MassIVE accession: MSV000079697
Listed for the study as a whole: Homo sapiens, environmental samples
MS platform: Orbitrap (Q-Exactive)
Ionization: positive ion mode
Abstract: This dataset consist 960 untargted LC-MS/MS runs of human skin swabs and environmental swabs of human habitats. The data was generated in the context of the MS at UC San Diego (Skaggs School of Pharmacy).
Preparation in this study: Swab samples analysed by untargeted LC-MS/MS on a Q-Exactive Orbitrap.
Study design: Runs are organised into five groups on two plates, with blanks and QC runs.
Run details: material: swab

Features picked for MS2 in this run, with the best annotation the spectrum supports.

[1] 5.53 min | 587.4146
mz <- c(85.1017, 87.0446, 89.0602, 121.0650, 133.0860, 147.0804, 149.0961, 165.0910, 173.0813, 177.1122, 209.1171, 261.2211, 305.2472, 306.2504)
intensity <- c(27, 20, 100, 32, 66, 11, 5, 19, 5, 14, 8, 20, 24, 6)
assignment <- c("C6H13+", "C4H7O2+", NA, "C8H9O+", NA, "C10H11O+", "C10H13O+", "C10H13O2+", "C8H13O4+", NA, "C12H17O3+", "C18H29O+", "C20H33O2+", NA)
Ion formula C32H59O9+; adduct and structure open.

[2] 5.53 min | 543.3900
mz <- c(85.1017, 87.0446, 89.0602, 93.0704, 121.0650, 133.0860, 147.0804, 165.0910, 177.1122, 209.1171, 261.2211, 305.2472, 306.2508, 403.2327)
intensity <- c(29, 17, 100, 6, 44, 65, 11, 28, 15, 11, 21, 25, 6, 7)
assignment <- c("C6H13+", "C4H7O2+", NA, "C7H9+", "C8H9O+", NA, "C10H11O+", "C10H13O2+", NA, "C12H17O3+", "C18H29O+", "C20H33O2+", NA, "C20H35O8+")
C30H55O8+; most likely C30H54O8 as [M+H]+. No structure assigned.
Structure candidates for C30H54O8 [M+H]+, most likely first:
0.11 CCCCCCCCCCc1ccc(OCCOCCOCCOCCOCCOCCOCCO)cc1 (in silico)
0.89 not listed

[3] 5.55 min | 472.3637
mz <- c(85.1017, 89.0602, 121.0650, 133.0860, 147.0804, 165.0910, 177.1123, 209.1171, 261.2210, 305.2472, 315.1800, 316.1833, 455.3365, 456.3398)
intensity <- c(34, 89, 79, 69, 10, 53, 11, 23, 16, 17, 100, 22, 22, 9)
assignment <- c("C6H13+", NA, "C8H9O+", NA, "C10H11O+", "C10H13O2+", NA, "C12H17O3+", NA, NA, "C16H27O6+", NA, "C26H47O6+ (NH3 lost)", NA)
C26H50NO6+; most likely C26H46O6 as [M+NH4]+. No structure assigned.

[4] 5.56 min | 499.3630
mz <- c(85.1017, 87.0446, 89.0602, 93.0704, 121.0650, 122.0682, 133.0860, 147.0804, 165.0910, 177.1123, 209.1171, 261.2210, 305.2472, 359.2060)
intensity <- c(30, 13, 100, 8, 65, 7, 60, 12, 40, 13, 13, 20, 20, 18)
assignment <- c("C6H13+", "C4H7O2+", NA, "C7H9+", "C8H9O+", NA, NA, "C10H11O+", "C10H13O2+", NA, "C12H17O3+", "C18H29O+", "C20H33O2+", "C18H31O7+")
C28H51O7+; most likely C28H50O7 as [M+H]+. No structure assigned.
Structure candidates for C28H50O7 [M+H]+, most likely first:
0.43 CCCCCCCCCCc1ccc(OCCOCCOCCOCCOCCOCCO)cc1
0.57 not listed

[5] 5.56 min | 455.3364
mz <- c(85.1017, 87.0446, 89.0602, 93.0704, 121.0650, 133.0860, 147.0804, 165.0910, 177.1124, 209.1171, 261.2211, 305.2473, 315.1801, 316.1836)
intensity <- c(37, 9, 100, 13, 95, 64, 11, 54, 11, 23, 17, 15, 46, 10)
assignment <- c("C6H13+", "C4H7O2+", NA, "C7H9+", "C8H9O+", NA, "C10H11O+", "C10H13O2+", NA, "C12H17O3+", "C18H29O+", "C20H33O2+", "C16H27O6+", NA)
C26H47O6+; most likely C26H46O6 as [M+H]+. No structure assigned.

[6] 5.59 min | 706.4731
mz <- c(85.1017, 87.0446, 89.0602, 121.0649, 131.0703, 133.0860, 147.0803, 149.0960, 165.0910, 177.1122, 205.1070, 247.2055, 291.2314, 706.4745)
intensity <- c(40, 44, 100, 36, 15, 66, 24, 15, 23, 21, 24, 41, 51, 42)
assignment <- c("C6H13+", "C4H7O2+", "C4H9O2+", "C8H9O+", "C6H11O3+", NA, "C10H11O+", "C10H13O+", "C10H13O2+", "C8H17O4+", "C9H17O5+", "C17H27O+", "C19H31O2+", "C36H68NO12+ (precursor)")
C36H68NO12+; most likely C36H64O12 as [M+NH4]+. No structure assigned.
Structure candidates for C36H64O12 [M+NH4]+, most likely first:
0.25 CCCCCCCCCc1ccc(OCCOCCOCCOCCOCCOCCOCCOCCOCCOCCC(=O)O)cc1
0.04 CCCCCCCCCc1ccc(OCCOCCOCCOCCOCCOCCOCCOCCOCCOCC(=O)OC)cc1
0.71 not listed

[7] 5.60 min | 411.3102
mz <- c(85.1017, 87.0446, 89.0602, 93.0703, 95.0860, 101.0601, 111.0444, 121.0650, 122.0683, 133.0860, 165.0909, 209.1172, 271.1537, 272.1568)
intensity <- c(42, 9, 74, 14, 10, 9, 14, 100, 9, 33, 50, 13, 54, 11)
assignment <- c("C6H13+", "C4H7O2+", NA, "C7H9+", "C7H11+", "C5H9O2+", "C6H7O2+", "C8H9O+", NA, NA, "C10H13O2+", "C12H17O3+", "C14H23O5+", NA)
C24H43O5+; most likely C24H42O5 as [M+H]+. No structure assigned.

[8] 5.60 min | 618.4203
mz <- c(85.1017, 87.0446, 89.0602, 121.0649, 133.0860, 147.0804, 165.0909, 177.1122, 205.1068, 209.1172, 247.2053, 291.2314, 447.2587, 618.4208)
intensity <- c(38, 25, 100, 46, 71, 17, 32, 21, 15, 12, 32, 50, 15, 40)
assignment <- c("C6H13+", "C4H7O2+", "C4H9O2+", "C8H9O+", NA, "C10H11O+", "C10H13O2+", "C8H17O4+", "C9H17O5+", "C12H17O3+", "C17H27O+", "C19H31O2+", "C22H39O9+", "C32H60NO10+ (precursor)")
C32H60NO10+; most likely C32H56O10 as [M+NH4]+. No structure assigned.
Structure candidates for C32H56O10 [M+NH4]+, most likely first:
0.30 CCCCCCCCCc1ccc(OCCOCCOCCOCCOCCOCCOCCOCCC(=O)O)cc1
0.03 CCCCCCCCCc1ccc(OCCOCCOCCOCCOCCOCCOCCOCC(=O)OC)cc1
0.67 not listed

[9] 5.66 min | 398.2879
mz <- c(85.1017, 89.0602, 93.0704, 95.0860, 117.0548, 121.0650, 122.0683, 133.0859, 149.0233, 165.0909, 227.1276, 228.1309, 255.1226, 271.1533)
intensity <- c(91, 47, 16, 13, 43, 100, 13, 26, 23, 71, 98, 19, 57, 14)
assignment <- c("C6H13+", NA, "C7H9+", "C7H11+", "C5H9O3+", "C8H9O+", NA, NA, "C8H5O3+", "C10H13O2+", "C12H19O4+", NA, "C13H19O5+", "C14H23O5+")
C22H40NO5+; most likely C22H36O5 as [M+NH4]+. No structure assigned.

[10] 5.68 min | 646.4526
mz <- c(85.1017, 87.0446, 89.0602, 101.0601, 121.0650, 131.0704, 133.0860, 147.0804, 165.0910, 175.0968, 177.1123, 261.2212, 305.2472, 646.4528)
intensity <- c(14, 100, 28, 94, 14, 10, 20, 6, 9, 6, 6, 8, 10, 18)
assignment <- c("C6H13+", "C4H7O2+", NA, "C5H9O2+", "C8H9O+", "C6H11O3+", NA, "C10H11O+", "C10H13O2+", "C8H15O4+", NA, "C18H29O+", "C20H33O2+", "C34H64NO10+ (precursor)")
Ion C34H64NO10+; neutral C34H60O10, RDBE 5; structure open.

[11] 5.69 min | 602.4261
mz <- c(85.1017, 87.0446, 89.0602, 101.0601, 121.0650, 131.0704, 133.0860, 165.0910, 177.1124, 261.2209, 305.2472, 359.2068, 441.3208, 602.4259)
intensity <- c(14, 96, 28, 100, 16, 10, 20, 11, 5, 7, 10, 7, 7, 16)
assignment <- c("C6H13+", "C4H7O2+", NA, "C5H9O2+", "C8H9O+", "C6H11O3+", NA, "C10H13O2+", NA, "C18H29O+", "C20H33O2+", "C18H31O7+", "C25H45O6+", "C32H60NO9+ (precursor)")
C32H60NO9+; most likely C32H56O9 as [M+NH4]+. No structure assigned. Class: Phenol ethers.

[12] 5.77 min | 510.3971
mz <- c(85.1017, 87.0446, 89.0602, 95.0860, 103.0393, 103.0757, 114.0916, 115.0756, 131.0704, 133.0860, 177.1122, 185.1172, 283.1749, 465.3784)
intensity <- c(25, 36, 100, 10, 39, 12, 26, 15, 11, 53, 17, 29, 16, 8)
assignment <- c("C6H13+", "C4H7O2+", "C4H9O2+", "C7H11+", "C4H7O3+", "C5H11O2+", NA, "C6H11O2+", "C6H11O3+", NA, "C8H17O4+", "C10H17O3+", "C12H27O7+", "C25H53O7+ (CH3NO lost)")
Ion formula C26H56NO8+; adduct and structure open.

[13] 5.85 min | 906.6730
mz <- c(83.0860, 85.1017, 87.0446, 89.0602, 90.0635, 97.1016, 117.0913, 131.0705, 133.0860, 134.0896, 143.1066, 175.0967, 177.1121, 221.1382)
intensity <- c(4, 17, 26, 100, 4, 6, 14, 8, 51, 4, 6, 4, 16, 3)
assignment <- c("C6H11+", "C6H13+", "C4H7O2+", "C4H9O2+", NA, "C7H13+", "C6H13O2+", "C6H11O3+", NA, NA, "C8H15O2+", "C8H15O4+", "C8H17O4+", NA)
C45H96NO16+; most likely C45H92O16 as [M+NH4]+. No structure assigned.
Structure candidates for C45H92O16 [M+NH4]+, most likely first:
0.22 CCCCCCCCCCCCCCCOCCOCCOCCOCCOCCOCCOCCOCCOCCOCCOCCOCCOCCOCCOCCO
0.78 not listed

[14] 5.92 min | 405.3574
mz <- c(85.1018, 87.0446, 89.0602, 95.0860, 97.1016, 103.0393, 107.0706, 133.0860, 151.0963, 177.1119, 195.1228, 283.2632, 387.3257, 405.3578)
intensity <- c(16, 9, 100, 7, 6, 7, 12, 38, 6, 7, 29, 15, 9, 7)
assignment <- c("C6H13+", "C4H7O2+", NA, "C7H11+", "C7H13+", "C4H7O3+", "C4H11O3+", NA, "C6H15O4+", NA, "C8H19O5+", NA, NA, "C23H49O5+ (precursor)")
C23H49O5+; most likely C23H48O5 as [M+H]+. No structure assigned.
Structure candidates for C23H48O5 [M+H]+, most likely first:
0.30 2-[2-[2-(2-pentadecoxyethoxy)ethoxy]ethoxy]ethanol, CCCCCCCCCCCCCCCOCCOCCOCCOCCO
0.04 CC(C)CCCC(C)CCCC(C)CCOCCOCCOCCOCCO
0.66 not listed

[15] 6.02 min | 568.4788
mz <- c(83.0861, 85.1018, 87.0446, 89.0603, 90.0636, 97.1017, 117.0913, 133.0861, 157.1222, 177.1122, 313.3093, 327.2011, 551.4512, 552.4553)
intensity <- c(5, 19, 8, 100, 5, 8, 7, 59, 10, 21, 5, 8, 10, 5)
assignment <- c("C6H11+", "C6H13+", "C4H7O2+", NA, NA, "C7H13+", "C6H13O2+", NA, "C9H17O2+", NA, NA, "C14H31O8+", "C30H63O8+ (NH3 lost)", NA)
Ion formula C30H66NO8+; adduct and structure open. Class: Organooxygen compounds.

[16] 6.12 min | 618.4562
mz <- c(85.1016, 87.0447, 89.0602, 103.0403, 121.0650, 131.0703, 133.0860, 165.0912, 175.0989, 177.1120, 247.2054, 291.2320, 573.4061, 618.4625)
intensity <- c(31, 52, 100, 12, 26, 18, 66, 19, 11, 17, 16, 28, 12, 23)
assignment <- c("C6H13+", "C4H7O2+", NA, NA, "C8H9O+", "C6H11O3+", NA, "C10H13O2+", "C11H13NO+•", NA, "C17H27O+", "C19H31O2+", NA, "C33H64NO9+ (precursor)")
C33H64NO9+; most likely C33H60O9 as [M+NH4]+. No structure assigned.

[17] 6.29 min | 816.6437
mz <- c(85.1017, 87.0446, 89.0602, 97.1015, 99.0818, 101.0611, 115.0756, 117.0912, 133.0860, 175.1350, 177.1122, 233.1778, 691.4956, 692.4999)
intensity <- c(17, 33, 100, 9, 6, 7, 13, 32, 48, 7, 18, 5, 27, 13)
assignment <- c("C6H13+", "C4H7O2+", "C4H9O2+", "C7H13+", NA, NA, "C6H11O2+", "C6H13O2+", NA, NA, "C8H17O4+", NA, NA, NA)
C42H90NO13+; most likely C42H86O13 as [M+NH4]+. No structure assigned. Class: Organooxygen compounds.
Structure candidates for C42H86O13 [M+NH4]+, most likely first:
0.30 CCCCCCCCCCCCCCCCCCOCCOCCOCCOCCOCCOCCOCCOCCOCCOCCOCCOCCO
0.70 not listed

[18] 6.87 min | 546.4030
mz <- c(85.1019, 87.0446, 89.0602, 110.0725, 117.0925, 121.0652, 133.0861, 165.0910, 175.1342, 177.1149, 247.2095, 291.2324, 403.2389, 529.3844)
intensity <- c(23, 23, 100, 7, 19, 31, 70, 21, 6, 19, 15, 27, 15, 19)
assignment <- c("C6H13+", "C4H7O2+", NA, NA, NA, "C8H9O+", NA, "C10H13O2+", NA, NA, NA, "C19H31O2+", NA, NA)
C29H56NO8+; most likely C29H52O8 as [M+NH4]+. No structure assigned.
Structure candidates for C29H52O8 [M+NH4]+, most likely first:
0.49 CCCCCCCCCc1ccc(OCCOCCOCCOCCOCCOCCOCCO)cc1
0.07 CCCCCCC(C)(C)c1ccc(OCCOCCOCCOCCOCCOCCOCCO)cc1
0.06 CCCCCCCCCc1ccccc1OCCOCCOCCOCCOCCOCCOCCO
0.38 not listed

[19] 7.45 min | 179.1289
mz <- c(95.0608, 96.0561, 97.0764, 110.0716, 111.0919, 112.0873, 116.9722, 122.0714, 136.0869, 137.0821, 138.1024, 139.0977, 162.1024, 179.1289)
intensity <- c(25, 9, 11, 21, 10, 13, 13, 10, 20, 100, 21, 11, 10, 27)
assignment <- c("C5H7N2+ (C4H8N2 lost)", "C4H6N3+ (C5H9N lost)", "C5H9N2+ (C4H6N2 lost)", "C5H8N3+ (C4H7N lost)", "C6H11N2+ (C3H4N2 lost)", "C5H10N3+ (C4H5N lost)", NA, "C6H8N3+ (C3H7N lost)", "C7H10N3+ (C2H5N lost)", "C6H9N4+ (C3H6 lost)", "C7H12N3+ (C2H3N lost)", "C6H11N4+ (C3H4 lost)", "C9H12N3+ (NH3 lost)", "C9H15N4+ (precursor)")
Ion formula C9H15N4+; adduct and structure open.

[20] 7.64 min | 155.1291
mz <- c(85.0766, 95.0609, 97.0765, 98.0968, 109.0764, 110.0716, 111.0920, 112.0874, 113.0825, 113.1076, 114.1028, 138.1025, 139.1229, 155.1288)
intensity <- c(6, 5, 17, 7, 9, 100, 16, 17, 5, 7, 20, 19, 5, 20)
assignment <- c("C4H9N2+ (C3H6N2 lost)", "C5H7N2+ (C2H8N2 lost)", "C5H9N2+ (C2H6N2 lost)", "C6H12N+ (CH3N3 lost)", "C6H9N2+ (CH6N2 lost)", "C5H8N3+ (C2H7N lost)", "C6H11N2+ (CH4N2 lost)", "C5H10N3+ (C2H5N lost)", "C4H9N4+ (C3H6 lost)", "C6H13N2+ (CH2N2 lost)", "C5H12N3+ (C2H3N lost)", "C7H12N3+ (NH3 lost)", NA, "C7H15N4+ (precursor)")
C7H15N4+; most likely C7H14N4 as [M+H]+. No structure assigned.

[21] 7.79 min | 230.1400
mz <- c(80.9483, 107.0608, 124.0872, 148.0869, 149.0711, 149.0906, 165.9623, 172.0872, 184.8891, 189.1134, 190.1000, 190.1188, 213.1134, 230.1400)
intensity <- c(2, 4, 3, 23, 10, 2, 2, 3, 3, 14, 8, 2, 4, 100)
assignment <- c(NA, "C6H7N2+", "C6H10N3+", "C8H10N3+ (C4H6N2 lost)", NA, NA, NA, "C10H10N3+ (C2H6N2 lost)", NA, "C10H13N4+ (C2H3N lost)", NA, NA, "C12H13N4+ (NH3 lost)", "C12H16N5+ (precursor)")
Ion formula C12H16N5+; adduct and structure open.
